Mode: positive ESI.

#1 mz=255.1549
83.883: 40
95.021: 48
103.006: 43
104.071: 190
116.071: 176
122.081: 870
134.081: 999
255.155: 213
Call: Likely formula C9H22N2O6 ([M+H]+, ion C9H23N2O6+). It comes off at 16 s.
Annotated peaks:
  104.071 C4H10NO2+
  116.071 C5H10NO2+
  122.081 C4H12NO3+
  134.081 C5H12NO3+
  255.155 C9H23N2O6+ (precursor)
Structure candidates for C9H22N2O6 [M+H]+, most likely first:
  OCC(CO)(CO)NCNC(CO)(CO)CO (in silico) (21%)
  not listed (79%)

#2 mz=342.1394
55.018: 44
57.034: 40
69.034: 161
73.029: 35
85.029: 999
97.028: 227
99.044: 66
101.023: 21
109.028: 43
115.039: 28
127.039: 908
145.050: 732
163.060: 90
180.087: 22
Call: Likely formula C12H20O10 ([M+NH4]+, ion C12H24NO10+). It comes off at 20 s.
Annotated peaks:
  55.018 C3H3O+
  57.034 C3H5O+
  69.034 C4H5O+
  85.029 C4H5O2+
  97.028 C5H5O2+
  99.044 C5H7O2+
  109.028 C6H5O2+
  127.039 C6H7O3+
  145.050 C6H9O4+
  163.060 C6H11O5+
Structure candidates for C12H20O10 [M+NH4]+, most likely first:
  bis-fructose 2',1:2,1'-dianhydride, OCC1OC2(COC3(CO2)OC(CO)C(O)C3O)C(O)C1O (11%)
  OCC1OC(O)C(O)C(O)C1OC1OC2COC(C2O)C1O (10%)
  OCC1OC2OCC3(OCC(O)C(O)C3O)OC2C(O)C1O (10%)
  OCC1OC2OC3C(OC(CO)C(O)C3O)OC2C(O)C1O (10%)
  OCC1OC2OCC3(OC(CO)C(O)C3O)OC2C(O)C1O (9%)
  not listed (50%)

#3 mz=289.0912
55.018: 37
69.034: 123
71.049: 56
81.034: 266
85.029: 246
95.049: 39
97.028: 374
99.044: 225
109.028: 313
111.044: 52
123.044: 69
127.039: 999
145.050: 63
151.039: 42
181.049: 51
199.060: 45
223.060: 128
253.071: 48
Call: The ion is C12H17O8+. It comes off at 21 s.
Annotated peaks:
  69.034 C4H5O+
  71.049 C4H7O+
  81.034 C5H5O+
  85.029 C4H5O2+
  97.028 C5H5O2+
  99.044 C5H7O2+
  109.028 C6H5O2+
  111.044 C6H7O2+
  123.044 C7H7O2+
  127.039 C6H7O3+
  145.050 C6H9O4+
  151.039 C8H7O3+
  181.049 C9H9O4+
  199.060 C9H11O5+
  223.060 C11H11O5+
  253.071 C12H13O6+

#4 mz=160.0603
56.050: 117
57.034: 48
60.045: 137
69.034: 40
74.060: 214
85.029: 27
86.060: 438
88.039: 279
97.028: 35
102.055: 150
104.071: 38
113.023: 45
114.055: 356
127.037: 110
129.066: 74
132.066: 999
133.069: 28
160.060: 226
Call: The ion is C6H10NO4+. Class: Carboxylic acids and derivatives. Possibly formed in the source. It comes off at 21 s.
Annotated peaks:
  56.050 C3H6N+
  57.034 C3H5O+
  60.045 C2H6NO+
  74.060 C3H8NO+
  86.060 C4H8NO+
  88.039 C3H6NO2+
  102.055 C4H8NO2+
  113.023 C5H5O3+
  114.055 C5H8NO2+
  132.066 C5H10NO3+
  160.060 C6H10NO4+ (precursor)

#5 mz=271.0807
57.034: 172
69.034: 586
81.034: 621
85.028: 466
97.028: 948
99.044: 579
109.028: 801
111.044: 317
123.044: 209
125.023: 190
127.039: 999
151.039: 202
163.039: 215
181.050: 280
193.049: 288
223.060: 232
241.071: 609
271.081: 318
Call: The ion is C12H15O7+. It comes off at 21 s.
Annotated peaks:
  57.034 C3H5O+
  69.034 C4H5O+
  81.034 C5H5O+
  85.028 C4H5O2+
  97.028 C5H5O2+
  99.044 C5H7O2+
  109.028 C6H5O2+
  111.044 C6H7O2+
  123.044 C7H7O2+
  125.023 C6H5O3+
  127.039 C6H7O3+
  151.039 C8H7O3+
  163.039 C9H7O3+
  181.050 C9H9O4+
  193.049 C10H9O4+
  223.060 C11H11O5+
  241.071 C11H13O6+
  271.081 C12H15O7+ (precursor)

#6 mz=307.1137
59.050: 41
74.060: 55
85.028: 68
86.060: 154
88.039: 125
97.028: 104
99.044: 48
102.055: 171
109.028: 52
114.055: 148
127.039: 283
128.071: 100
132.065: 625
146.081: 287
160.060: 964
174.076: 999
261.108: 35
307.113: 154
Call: Likely formula C11H18N2O8 ([M+H]+, ion C11H19N2O8+). Class: Carboxylic acids and derivatives. It comes off at 23 s.
Annotated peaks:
  59.050 C3H7O+
  74.060 C3H8NO+
  85.028 C4H5O2+
  86.060 C4H8NO+
  88.039 C3H6NO2+
  97.028 C5H5O2+
  99.044 C5H7O2+
  102.055 C4H8NO2+
  109.028 C6H5O2+
  114.055 C5H8NO2+
  127.039 C6H7O3+
  128.071 C6H10NO2+
  132.065 C5H10NO3+
  146.081 C6H12NO3+
  160.060 C6H10NO4+
  174.076 C7H12NO4+
  307.113 C11H19N2O8+ (precursor)
Structure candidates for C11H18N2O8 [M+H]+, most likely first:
  CC(C(=O)O)N(CCN(CC(=O)O)CC(=O)O)CC(=O)O (14%)
  COC(=O)CN(CCN(CC(=O)O)CC(=O)O)CC(=O)O (in silico) (4%)
  CC(CN(CC(=O)O)CC(=O)O)N(CC(=O)O)CC(=O)O (3%)
  not listed (79%)

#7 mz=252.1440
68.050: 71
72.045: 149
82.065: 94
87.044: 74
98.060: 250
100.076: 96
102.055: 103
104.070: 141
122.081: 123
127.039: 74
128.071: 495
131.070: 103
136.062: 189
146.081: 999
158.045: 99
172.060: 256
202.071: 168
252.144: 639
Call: Likely formula C10H21NO6 ([M+H]+, ion C10H22NO6+). It comes off at 23 s.
Annotated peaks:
  68.050 C4H6N+
  72.045 C3H6NO+
  82.065 C5H8N+
  87.044 C4H7O2+
  98.060 C5H8NO+
  100.076 C5H10NO+
  102.055 C4H8NO2+
  104.070 C4H10NO2+
  122.081 C4H12NO3+
  127.039 C6H7O3+
  128.071 C6H10NO2+
  131.070 C6H11O3+
  146.081 C6H12NO3+
  172.060 C7H10NO4+
  252.144 C10H22NO6+ (precursor)

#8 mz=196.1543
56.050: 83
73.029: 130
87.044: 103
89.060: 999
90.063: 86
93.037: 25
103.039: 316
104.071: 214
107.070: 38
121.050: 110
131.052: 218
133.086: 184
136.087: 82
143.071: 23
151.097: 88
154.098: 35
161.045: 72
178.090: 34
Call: The ion is C8H22NO4+. It comes off at 24 s.
Annotated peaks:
  73.029 C3H5O2+
  87.044 C4H7O2+
  89.060 C4H9O2+
  103.039 C4H7O3+
  151.097 C6H15O4+

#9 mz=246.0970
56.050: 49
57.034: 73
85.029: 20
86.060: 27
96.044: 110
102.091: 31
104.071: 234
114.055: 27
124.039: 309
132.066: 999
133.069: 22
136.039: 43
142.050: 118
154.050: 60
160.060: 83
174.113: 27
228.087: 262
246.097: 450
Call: The ion is C10H16NO6+. It comes off at 24 s.
Annotated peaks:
  56.050 C3H6N+
  57.034 C3H5O+
  96.044 C5H6NO+
  104.071 C4H10NO2+
  124.039 C6H6NO2+
  132.066 C5H10NO3+
  136.039 C7H6NO2+
  142.050 C6H8NO3+
  154.050 C7H8NO3+
  160.060 C6H10NO4+
  228.087 C10H14NO5+
  246.097 C10H16NO6+ (precursor)

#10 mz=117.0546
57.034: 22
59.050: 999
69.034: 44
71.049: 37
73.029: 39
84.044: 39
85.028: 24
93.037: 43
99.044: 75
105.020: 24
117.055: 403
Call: The ion is C5H9O3+. It comes off at 27 s.
Annotated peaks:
  59.050 C3H7O+
  69.034 C4H5O+
  99.044 C5H7O2+
  117.055 C5H9O3+ (precursor)

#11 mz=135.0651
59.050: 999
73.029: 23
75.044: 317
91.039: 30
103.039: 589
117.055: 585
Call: Likely formula C5H10O4 ([M+H]+, ion C5H11O4+). Class: Carboxylic acids and derivatives. It comes off at 27 s.
Annotated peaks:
  59.050 C3H7O+
  75.044 C3H7O2+
  103.039 C4H7O3+
  117.055 C5H9O3+

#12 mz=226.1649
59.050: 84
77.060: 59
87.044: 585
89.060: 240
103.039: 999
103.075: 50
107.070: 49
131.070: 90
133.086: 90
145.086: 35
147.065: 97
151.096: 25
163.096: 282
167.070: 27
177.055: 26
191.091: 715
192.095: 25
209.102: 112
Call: Likely formula C9H20O5 ([M+NH4]+, ion C9H24NO5+). It comes off at 28 s.
Annotated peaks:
  59.050 C3H7O+
  77.060 C3H9O2+
  87.044 C4H7O2+
  89.060 C4H9O2+
  103.039 C4H7O3+
  103.075 C5H11O2+
  107.070 C4H11O3+
  131.070 C6H11O3+
  163.096 C7H15O4+
Structure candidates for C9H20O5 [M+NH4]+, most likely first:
  COCCOCCOCCOCCO (27%)
  1,1-dimethoxy-2-[2-(2-methoxyethoxy)ethoxy]ethane, COCCOCCOCC(OC)OC (14%)
  3-[2-[2-(2-hydroxyethoxy)ethoxy]ethoxy]propan-1-ol, OCCCOCCOCCOCCO (in silico) (3%)
  not listed (56%)

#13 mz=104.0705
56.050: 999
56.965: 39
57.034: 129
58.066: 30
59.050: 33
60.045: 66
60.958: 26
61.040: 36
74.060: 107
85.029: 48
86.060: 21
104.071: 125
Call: The ion is C4H10NO2+. It comes off at 32 s.
Annotated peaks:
  56.050 C3H6N+
  57.034 C3H5O+
  60.045 C2H6NO+
  74.060 C3H8NO+
  104.071 C4H10NO2+ (precursor)

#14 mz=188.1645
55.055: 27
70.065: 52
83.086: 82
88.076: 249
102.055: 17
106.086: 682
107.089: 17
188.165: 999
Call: Likely formula C10H21NO2 ([M+H]+, ion C10H22NO2+). Class: Organonitrogen compounds. It comes off at 32 s.
Annotated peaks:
  70.065 C4H8N+
  83.086 C6H11+
  88.076 C4H10NO+
  106.086 C4H12NO2+
  188.165 C10H22NO2+ (precursor)
Structure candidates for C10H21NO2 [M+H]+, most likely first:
  Cyclohexyldiethanolamine, OCCN(CCO)C1CCCCC1 (39%)
  not listed (61%)

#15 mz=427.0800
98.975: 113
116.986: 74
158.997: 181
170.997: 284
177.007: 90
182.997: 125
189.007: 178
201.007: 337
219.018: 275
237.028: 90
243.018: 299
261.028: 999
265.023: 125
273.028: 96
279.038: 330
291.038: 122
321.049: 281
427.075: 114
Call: Unknown. It comes off at 32 s.

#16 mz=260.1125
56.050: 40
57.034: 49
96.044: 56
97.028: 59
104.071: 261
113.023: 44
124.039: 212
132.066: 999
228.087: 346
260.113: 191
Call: Best ion formula, uncertain: C11H18NO6+. It comes off at 34 s.
Annotated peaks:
  57.034 C3H5O+
  96.044 C5H6NO+
  97.028 C5H5O2+
  104.071 C4H10NO2+
  113.023 C5H5O3+
  124.039 C6H6NO2+
  132.066 C5H10NO3+
  228.087 C10H14NO5+
  260.113 C11H18NO6+ (precursor)

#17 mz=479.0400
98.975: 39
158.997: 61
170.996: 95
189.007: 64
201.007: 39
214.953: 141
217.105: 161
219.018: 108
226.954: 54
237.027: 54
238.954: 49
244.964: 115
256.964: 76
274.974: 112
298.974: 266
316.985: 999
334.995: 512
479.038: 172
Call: Unassigned. It comes off at 34 s.

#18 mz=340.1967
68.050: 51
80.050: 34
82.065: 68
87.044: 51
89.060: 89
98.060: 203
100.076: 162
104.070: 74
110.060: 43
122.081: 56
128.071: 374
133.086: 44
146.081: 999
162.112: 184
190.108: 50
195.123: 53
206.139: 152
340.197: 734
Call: The ion is C14H30NO8+. It comes off at 35 s.
Annotated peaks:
  68.050 C4H6N+
  82.065 C5H8N+
  87.044 C4H7O2+
  89.060 C4H9O2+
  98.060 C5H8NO+
  100.076 C5H10NO+
  104.070 C4H10NO2+
  110.060 C6H8NO+
  122.081 C4H12NO3+
  128.071 C6H10NO2+
  146.081 C6H12NO3+
  162.112 C7H16NO3+
  190.108 C8H16NO4+
  195.123 C8H19O5+
  206.139 C9H20NO4+
  340.197 C14H30NO8+ (precursor)

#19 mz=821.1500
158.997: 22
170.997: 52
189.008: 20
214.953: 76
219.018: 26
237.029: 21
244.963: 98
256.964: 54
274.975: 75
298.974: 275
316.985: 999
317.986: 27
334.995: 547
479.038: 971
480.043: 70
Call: Not annotated. It comes off at 36 s.

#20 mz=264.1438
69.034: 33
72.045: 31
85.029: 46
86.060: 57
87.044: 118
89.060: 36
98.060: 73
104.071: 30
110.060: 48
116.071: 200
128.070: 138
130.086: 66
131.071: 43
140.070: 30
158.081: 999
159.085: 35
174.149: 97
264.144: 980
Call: The ion is C11H22NO6+. It comes off at 37 s.
Annotated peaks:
  85.029 C4H5O2+
  86.060 C4H8NO+
  87.044 C4H7O2+
  98.060 C5H8NO+
  110.060 C6H8NO+
  116.071 C5H10NO2+
  128.070 C6H10NO2+
  130.086 C6H12NO2+
  131.071 C6H11O3+
  158.081 C7H12NO3+
  174.149 C9H20NO2+
  264.144 C11H22NO6+ (precursor)

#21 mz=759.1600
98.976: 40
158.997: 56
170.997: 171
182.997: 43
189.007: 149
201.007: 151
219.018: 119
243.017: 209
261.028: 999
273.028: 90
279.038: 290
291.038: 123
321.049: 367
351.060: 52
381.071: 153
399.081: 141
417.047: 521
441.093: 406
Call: No annotation. It comes off at 37 s.

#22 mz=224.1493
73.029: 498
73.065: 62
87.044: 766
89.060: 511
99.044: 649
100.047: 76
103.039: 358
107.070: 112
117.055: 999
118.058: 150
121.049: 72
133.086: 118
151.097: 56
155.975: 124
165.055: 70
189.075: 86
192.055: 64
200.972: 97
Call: Likely formula C9H18O5 ([M+NH4]+, ion C9H22NO5+). It comes off at 38 s.
Annotated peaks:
  73.029 C3H5O2+
  73.065 C4H9O+
  87.044 C4H7O2+
  89.060 C4H9O2+
  99.044 C5H7O2+
  103.039 C4H7O3+
  107.070 C4H11O3+
  117.055 C5H9O3+
  121.049 C4H9O4+
  151.097 C6H15O4+

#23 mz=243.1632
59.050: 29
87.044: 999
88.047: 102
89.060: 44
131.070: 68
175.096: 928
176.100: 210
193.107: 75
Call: Not annotated. It comes off at 38 s.

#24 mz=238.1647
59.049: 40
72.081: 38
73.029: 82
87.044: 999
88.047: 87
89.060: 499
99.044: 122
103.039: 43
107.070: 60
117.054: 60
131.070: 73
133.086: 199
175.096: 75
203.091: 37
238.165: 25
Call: The ion is C10H24NO5+. Class: Organooxygen compounds. It comes off at 39 s.
Annotated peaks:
  59.049 C3H7O+
  73.029 C3H5O2+
  87.044 C4H7O2+
  89.060 C4H9O2+
  99.044 C5H7O2+
  103.039 C4H7O3+
  107.070 C4H11O3+
  117.054 C5H9O3+
  175.096 C8H15O4+
  238.165 C10H24NO5+ (precursor)
Structure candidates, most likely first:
  15-Crown-5, C1COCCOCCOCCOCCO1 as [M+NH4]+ (18%)
  2-[2-[2-(2-ethenoxyethoxy)ethoxy]ethoxy]ethanol, C=COCCOCCOCCOCCO as [M+NH4]+ (17%)
  2-[2-[2-[2-(2-aminoethoxy)ethoxy]ethoxy]ethoxy]ethanol, NCCOCCOCCOCCOCCO as [M+H]+ (10%)
  not listed (55%)

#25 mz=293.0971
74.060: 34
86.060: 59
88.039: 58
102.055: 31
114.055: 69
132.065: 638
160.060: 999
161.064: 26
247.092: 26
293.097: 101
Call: EDTA, C10H16N2O8, [M+H]+, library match (level 2). SMILES O=C(O)CN(CCN(CC(=O)O)CC(=O)O)CC(=O)O Stereochemistry is not determined. (Organic acids and derivatives / Carboxylic acids and derivatives). It comes off at 40 s.
Annotated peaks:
  74.060 C3H8NO+
  86.060 C4H8NO+
  88.039 C3H6NO2+
  102.055 C4H8NO2+
  114.055 C5H8NO2+
  132.065 C5H10NO3+
  160.060 C6H10NO4+ (piece *CCN(CC(=O)O)CC(=O)O)
  247.092 C9H15N2O6+
  293.097 C10H17N2O8+ (precursor)

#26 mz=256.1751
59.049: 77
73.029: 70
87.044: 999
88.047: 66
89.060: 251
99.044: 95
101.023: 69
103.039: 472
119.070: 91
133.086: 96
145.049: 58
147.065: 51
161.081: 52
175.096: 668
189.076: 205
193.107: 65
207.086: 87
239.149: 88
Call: Likely formula C10H22O6 ([M+NH4]+, ion C10H26NO6+). It comes off at 40 s.
Annotated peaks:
  59.049 C3H7O+
  73.029 C3H5O2+
  87.044 C4H7O2+
  89.060 C4H9O2+
  99.044 C5H7O2+
  101.023 C4H5O3+
  103.039 C4H7O3+
  119.070 C5H11O3+
  161.081 C7H13O4+
  175.096 C8H15O4+
  193.107 C8H17O5+
  239.149 C10H23O6+

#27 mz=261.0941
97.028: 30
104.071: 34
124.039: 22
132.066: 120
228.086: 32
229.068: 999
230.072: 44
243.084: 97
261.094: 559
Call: Likely formula C9H18O7 ([M+Na]+, ion C9H18NaO7+). It comes off at 45 s.
Annotated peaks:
  229.068 C8H14NaO6+
  243.084 C9H16NaO6+
  261.094 C9H18NaO7+ (precursor)

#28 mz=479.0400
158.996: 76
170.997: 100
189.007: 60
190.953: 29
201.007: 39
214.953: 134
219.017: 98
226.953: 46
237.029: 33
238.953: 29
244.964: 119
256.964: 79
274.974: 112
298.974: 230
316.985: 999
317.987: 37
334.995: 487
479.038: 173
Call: No annotation. It comes off at 45 s.

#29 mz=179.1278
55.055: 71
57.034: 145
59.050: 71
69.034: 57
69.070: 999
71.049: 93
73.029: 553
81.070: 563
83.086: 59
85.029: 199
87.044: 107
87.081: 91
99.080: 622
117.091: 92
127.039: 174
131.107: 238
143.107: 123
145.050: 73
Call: Likely formula C8H18O4 ([M+H]+, ion C8H19O4+). It comes off at 48 s.
Annotated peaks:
  55.055 C4H7+
  57.034 C3H5O+
  59.050 C3H7O+
  69.034 C4H5O+
  69.070 C5H9+
  71.049 C4H7O+
  73.029 C3H5O2+
  81.070 C6H9+
  83.086 C6H11+
  85.029 C4H5O2+
  87.044 C4H7O2+
  87.081 C5H11O+
  99.080 C6H11O+
  117.091 C6H13O2+
  131.107 C7H15O2+
  143.107 C8H15O2+
Structure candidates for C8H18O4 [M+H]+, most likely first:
  2-ethyl-2-(2-hydroxyethoxymethyl)propane-1,3-diol, CCC(CO)(CO)COCCO (12%)
  not listed (88%)

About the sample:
Source given for the study: environmental samples
Mass spectrometer: Q Exactive
Preparation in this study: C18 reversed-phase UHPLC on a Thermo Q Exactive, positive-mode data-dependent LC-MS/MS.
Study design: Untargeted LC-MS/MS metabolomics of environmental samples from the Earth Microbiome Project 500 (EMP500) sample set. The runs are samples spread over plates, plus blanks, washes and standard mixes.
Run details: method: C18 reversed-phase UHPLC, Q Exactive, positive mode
Dataset: EMP 500 Metabolomics
Tags: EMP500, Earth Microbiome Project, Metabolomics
